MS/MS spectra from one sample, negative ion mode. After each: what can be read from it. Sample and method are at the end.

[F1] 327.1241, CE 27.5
msms = [(149.0609, 100, "C9H9O2- loss of C10H10O3"), (148.0527, 5)]
Call: Ion C19H19O5-, likely [M-H]- of C19H20O5; structure open.

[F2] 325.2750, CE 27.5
msms = [(325.2752, 100, "C20H37O3- (precursor)"), (227.2018, 63, "C14H27O2- loss of C6H10O"), (59.0138, 15, "C2H3O2-"), (183.0120, 12)]
Call: Ion C20H37O3-, likely [M-H]- of C20H38O3; structure open.

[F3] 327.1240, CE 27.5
msms = [(297.0772, 100, "C17H13O5- loss of C2H6"), (327.1241, 73, "C19H19O5- (precursor)"), (312.1009, 47, "C18H16O5-•"), (121.0295, 27, "C7H5O2-"), (59.0138, 27, "C2H3O2-"), (175.0401, 23, "C10H7O3- loss of C9H12O2"), (269.0825, 22, "C16H13O4- loss of C3H6O"), (279.0662, 20, "C17H11O4- loss of C2H8O"), (309.1132, 17, "C19H17O4- loss of H2O"), (251.0711, 14, "C16H11O3- loss of C3H8O2"), (267.0669, 13, "C16H11O4- loss of C3H8O"), (149.0246, 12, "C8H5O3- loss of C11H14O2"), (261.0545, 9), (222.0522, 8), (147.0455, 8, "C9H7O2- loss of C10H12O3"), (233.0603, 8, "C16H9O2- loss of C3H10O3"), (223.0760, 8, "C15H11O2- loss of C4H8O3"), (239.0713, 7, "C15H11O3- loss of C4H8O2")]
Call: Ion C19H19O5-, likely [M-H]- of C19H20O5; structure open.

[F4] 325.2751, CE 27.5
msms = [(325.2753, 100, "C20H37O3- (precursor)"), (265.2171, 22, "C17H29O2- loss of C3H8O"), (183.0121, 14), (59.0138, 7, "C2H3O2-"), (221.7544, 1), (234.0204, 1), (92.1003, 1), (122.8845, 1)]
Call: Ion formula C20H37O3-; adduct and structure open.

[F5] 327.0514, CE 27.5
msms = [(283.0614, 100, "C16H11O5- loss of CO2"), (131.0502, 37, "C9H7O- loss of C8H4O6"), (151.0038, 15), (149.0246, 12, "C8H5O3- loss of C9H6O4"), (59.0139, 10, "C2H3O2-"), (107.0139, 9), (65.0033, 5, "C4HO-"), (239.0712, 4, "C15H11O3- loss of C2O4"), (327.0516, 4, "C17H11O7- (precursor)")]
Call: Ion C17H11O7-, likely [M-H]- of C17H12O7; structure open.
Possible structures for C17H12O7 [M-H]- (probability): O=C(O)Cc1cc(O)ccc1-c1cc(=O)c2c(O)cc(O)cc2o1 (in silico) 8%; O=C(O)Cc1oc2cc(O)cc(O)c2c(=O)c1-c1ccc(O)cc1 3%; not listed 89%

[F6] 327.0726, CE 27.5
msms = [(165.0193, 100, "C8H5O4- loss of C6H10O5"), (327.0724, 31, "C14H15O9- (precursor)"), (137.0244, 17, "C7H5O3- loss of C7H10O6"), (121.0296, 15, "C7H5O2-"), (164.0115, 5), (59.0139, 4, "C2H3O2-")]
Call: Ion C14H15O9-, likely [M-H]- of C14H16O9; structure open. Class: Organooxygen compounds.

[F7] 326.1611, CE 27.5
msms = [(326.1607, 100, "C16H24NO6- (precursor)"), (240.1241, 55, "C12H18NO4- loss of C4H6O2"), (102.0561, 30, "C4H8NO2-"), (222.1140, 28, "C12H16NO3- loss of C4H8O3"), (223.0974, 20, "C12H15O4- loss of C4H9NO2"), (169.1230, 11, "C10H17O2- loss of C6H7NO4"), (61.9884, 11), (59.0141, 11, "C2H3O2-"), (134.0474, 10), (179.1074, 10, "C11H15O2- loss of C5H9NO4"), (183.0546, 8, "C8H9NO4-•"), (185.1178, 4, "C10H17O3- loss of C6H7NO3"), (84.0456, 4, "C4H6NO-"), (97.0172, 4), (96.0088, 4, "C4H2NO2-"), (92.1019, 4), (213.1130, 4, "C11H17O4- loss of C5H7NO2"), (317.9727, 3)]
Call: Ion formula C16H24NO6-; adduct and structure open.

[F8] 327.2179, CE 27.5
msms = [(327.2180, 100, "C18H31O5- (precursor)"), (263.2017, 40, "C17H27O2- loss of CH2O2 + H2O"), (149.0972, 11, "C10H13O- loss of C8H18O4"), (167.1443, 9, "C11H19O- loss of C7H12O4"), (167.1077, 5, "C10H15O2- loss of C8H16O3"), (178.1000, 5, "C11H14O2-•"), (168.1160, 4), (83.0501, 4, "C5H7O-"), (165.1283, 3, "C11H17O- loss of C7H14O4"), (196.1111, 3), (151.1125, 3, "C10H15O- loss of C8H16O4"), (309.2083, 3, "C18H29O4- loss of H2O"), (245.1910, 2, "C17H25O- loss of CH6O4"), (113.0974, 2, "C7H13O-"), (111.0817, 2, "C7H11O-"), (127.1127, 2, "C8H15O-"), (59.0140, 2, "C2H3O2-"), (235.2070, 2, "C16H27O- loss of C2H4O4")]
Call: Ion formula C18H31O5-; adduct and structure open.

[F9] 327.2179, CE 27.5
msms = [(327.2181, 100, "C18H31O5- (precursor)"), (281.2126, 26, "C17H29O3- loss of CH2O2"), (111.0816, 4, "C7H11O-"), (157.1233, 3, "C9H17O2- loss of C9H14O3"), (129.0922, 3, "C7H13O2- loss of C11H18O3"), (113.0974, 3, "C7H13O-"), (139.1131, 3, "C9H15O- loss of C9H16O4"), (253.2178, 3, "C16H29O2- loss of C2H2O3"), (171.1032, 3, "C9H15O3- loss of C9H16O2"), (153.1284, 2, "C10H17O- loss of C8H14O4"), (127.1131, 1, "C8H15O-"), (185.1189, 1, "C10H17O3- loss of C8H14O2"), (198.1259, 1), (169.1239, 1, "C10H17O2- loss of C8H14O3")]
Call: Ion formula C18H31O5-; adduct and structure open. Class: Fatty Acyls.

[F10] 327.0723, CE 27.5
msms = [(93.0346, 100, "C6H5O-"), (71.0139, 7, "C3H3O2-"), (165.0194, 6, "C8H5O4- loss of C6H10O5"), (59.0139, 6, "C2H3O2-"), (137.0245, 4, "C7H5O3- loss of C7H10O6")]
Call: Ion C14H15O9-, likely [M-H]- of C14H16O9; structure open. Class: Organooxygen compounds.

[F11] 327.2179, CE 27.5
msms = [(327.2181, 100, "C18H31O5- (precursor)"), (211.1342, 42, "C12H19O3- loss of C6H12O2"), (229.1447, 23, "C12H21O4- loss of C6H10O"), (171.1027, 13, "C9H15O3- loss of C9H16O2"), (97.0658, 9, "C6H9O-"), (183.1392, 9, "C11H19O2- loss of C7H12O3"), (291.1970, 7, "C18H27O3- loss of 2 H2O"), (85.0295, 6, "C4H5O2-"), (221.1186, 6), (127.1129, 4, "C8H15O-"), (125.0973, 3), (209.1186, 3, "C12H17O3- loss of C6H14O2"), (239.1291, 3, "C13H19O4- loss of C5H12O"), (185.1179, 3, "C10H17O3- loss of C8H14O2"), (165.1286, 3, "C11H17O- loss of C7H14O4"), (177.1287, 3, "C12H17O- loss of C6H14O4"), (95.0502, 2, "C6H7O-"), (193.1237, 2, "C12H17O2- loss of C6H14O3")]
Call: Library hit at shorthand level: FA 18:2;O3 | C18H32O5 | [M-H]-.

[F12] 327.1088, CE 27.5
msms = [(147.0453, 100, "C9H7O2- loss of C6H12O6"), (165.0557, 49, "C9H9O3- loss of C6H10O5"), (59.0139, 39, "C2H3O2-"), (237.0770, 16, "C12H13O5- loss of C3H6O3"), (71.0139, 14, "C3H3O2-"), (89.0245, 12, "C3H5O3-"), (119.0501, 10, "C8H7O-"), (85.0296, 6, "C4H5O2-"), (101.0242, 6, "C4H5O3-"), (222.0540, 6), (327.1090, 5, "C15H19O8- (precursor)"), (119.0350, 5, "C4H7O4-"), (150.0326, 4), (113.0246, 4, "C5H5O3-"), (121.0662, 4, "C8H9O-")]
Call: Ion C15H19O8-, likely [M-H]- of C15H20O8; structure open.
Possible structures for C15H20O8 [M-H]- (probability): O=C(O)C(Cc1ccccc1)OC1OC(CO)C(O)C(O)C1O (in silico) 22%; not listed 78%

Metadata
Study organism: Cycas revoluta
MS platform: Q Exactive
Study: Reference metabolome of Cycas revoluta, several tissues, redundant spectra removed
